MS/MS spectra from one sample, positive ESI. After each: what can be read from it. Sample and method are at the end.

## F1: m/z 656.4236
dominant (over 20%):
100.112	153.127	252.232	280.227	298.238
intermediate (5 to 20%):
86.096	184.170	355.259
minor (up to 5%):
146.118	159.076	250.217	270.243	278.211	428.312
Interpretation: Ion C32H58N5O9+, likely [M+H]+ of C32H57N5O9; structure open. Class: Peptidomimetics. Confidence 1.00. Eluted at 10.2 min.
Structure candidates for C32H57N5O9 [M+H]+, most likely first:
  Globomycin, CCCCCCC1OC(=O)CN=C(O)C(C(C)O)N=C(O)C(CO)N=C(O)C(C(C)CC)N=C(O)C(CC(C)C)N(C)C(=O)C1C 0.11
  none of these 0.89

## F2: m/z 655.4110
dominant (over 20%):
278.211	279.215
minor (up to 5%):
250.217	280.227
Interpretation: Not annotated. Eluted at 10.3 min.

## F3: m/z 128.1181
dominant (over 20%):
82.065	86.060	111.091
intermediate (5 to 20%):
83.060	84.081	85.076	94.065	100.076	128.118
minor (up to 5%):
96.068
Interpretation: Main product ions: 111.091 C6H11N2+, 85.076 C4H9N2+, 84.081 C5H10N+, 82.065 C5H8N+. Ion C6H14N3+, likely [M+H]+ of C6H13N3; structure open. Confidence 0.91. Eluted at 10.2 min.

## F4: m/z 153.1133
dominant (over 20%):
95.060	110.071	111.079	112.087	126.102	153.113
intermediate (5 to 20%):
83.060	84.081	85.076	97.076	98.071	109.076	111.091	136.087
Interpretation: Composition C7H13N4+; not identified further. Confidence 1.00. Eluted at 10.2 min.

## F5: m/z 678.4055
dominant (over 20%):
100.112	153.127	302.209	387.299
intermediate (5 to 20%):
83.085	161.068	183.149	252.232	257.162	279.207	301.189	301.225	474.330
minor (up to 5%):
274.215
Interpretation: Ion C32H57N5NaO9+, likely [M+Na]+ of C32H57N5O9; structure open. Class: Peptidomimetics. Confidence 0.99. Eluted at 10.2 min.
Structure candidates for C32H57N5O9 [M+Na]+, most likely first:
  Globomycin, CCCCCCC1OC(=O)CN=C(O)C(C(C)O)N=C(O)C(CO)N=C(O)C(C(C)CC)N=C(O)C(CC(C)C)N(C)C(=O)C1C 0.25
  none of these 0.75

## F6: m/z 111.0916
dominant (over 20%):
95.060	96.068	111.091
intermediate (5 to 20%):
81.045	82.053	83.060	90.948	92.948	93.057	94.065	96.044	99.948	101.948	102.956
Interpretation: Fragments: 95.060 C5H7N2+, 94.065 C6H8N+, 83.060 C4H7N2+, 81.045 C4H5N2+. Composition C6H11N2+; not identified further. Confidence 1.00. Eluted at 10.2 min.

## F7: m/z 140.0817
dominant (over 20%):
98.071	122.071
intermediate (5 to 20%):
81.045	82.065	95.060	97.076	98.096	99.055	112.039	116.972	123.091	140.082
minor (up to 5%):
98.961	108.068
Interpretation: Fragment formulas: 122.071 C6H8N3+, 98.071 C4H8N3+. Ion C6H10N3O+, likely [M+H]+ of C6H9N3O; structure open. Confidence 0.93. Eluted at 10.2 min.
Structure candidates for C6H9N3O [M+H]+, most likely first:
  N-(2-methylpyrazol-3-yl)acetamide, CC(=O)Nc1ccnn1C 0.21
  4-Amino-5-hydroxymethyl-2-methylpyrimidine, Cc1ncc(CO)c(=N)[nH]1 0.06
  none of these 0.73

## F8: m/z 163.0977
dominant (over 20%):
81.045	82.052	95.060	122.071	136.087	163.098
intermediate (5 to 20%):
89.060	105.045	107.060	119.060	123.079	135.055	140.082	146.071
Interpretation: Peaks explained: 122.071 C6H8N3+, 95.060 C5H7N2+, 81.045 C4H5N2+. Composition C8H11N4+; not identified further. Confidence 1.00. Eluted at 10.3 min.

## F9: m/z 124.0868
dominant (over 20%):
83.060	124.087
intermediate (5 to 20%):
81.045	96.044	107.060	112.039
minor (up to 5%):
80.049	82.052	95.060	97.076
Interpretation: Fragment formulas: 107.060 C6H7N2+, 97.076 C5H9N2+, 95.060 C5H7N2+, 83.060 C4H7N2+, 81.045 C4H5N2+, 80.049 C5H6N+. Composition C6H10N3+; not identified further. Confidence 1.00. Eluted at 10.3 min.

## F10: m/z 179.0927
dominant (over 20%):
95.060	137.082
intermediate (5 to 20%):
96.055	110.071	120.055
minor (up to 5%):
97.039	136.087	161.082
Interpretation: Main product ions: 137.082 C6H9N4+, 120.055 C6H6N3+, 95.060 C5H7N2+. Composition C8H11N4O+; not identified further. Confidence 1.00. Eluted at 10.2 min.

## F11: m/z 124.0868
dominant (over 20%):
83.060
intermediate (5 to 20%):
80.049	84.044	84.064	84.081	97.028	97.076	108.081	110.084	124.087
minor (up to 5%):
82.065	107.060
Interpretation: Fragments: 97.076 C5H9N2+, 83.060 C4H7N2+, 80.049 C5H6N+. Composition C6H10N3+; not identified further. Confidence 1.00. Eluted at 10.3 min.

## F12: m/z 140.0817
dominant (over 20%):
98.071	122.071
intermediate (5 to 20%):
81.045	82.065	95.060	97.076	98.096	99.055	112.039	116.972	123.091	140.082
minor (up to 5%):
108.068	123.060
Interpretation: Assigned ions: 122.071 C6H8N3+, 99.055 C4H7N2O+, 98.071 C4H8N3+, 95.060 C5H7N2+, 82.065 C5H8N+, 81.045 C4H5N2+. Ion C6H10N3O+, likely [M+H]+ of C6H9N3O; structure open. Class: Organonitrogen compounds. Confidence 0.93. Eluted at 10.3 min.
Structure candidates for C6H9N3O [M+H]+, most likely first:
  N-(2-methylpyrazol-3-yl)acetamide, CC(=O)Nc1ccnn1C 0.21
  4-Amino-5-hydroxymethyl-2-methylpyrimidine, Cc1ncc(CO)c(=N)[nH]1 0.06
  none of these 0.73

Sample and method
MS platform: Orbitrap Fusion
Run type: standard
Material: globomycin standard
Method: positive mode, Orbitrap Fusion
Title: Globomycin standard mass spectrums positive and negative mode MS and MS/MS
Accession: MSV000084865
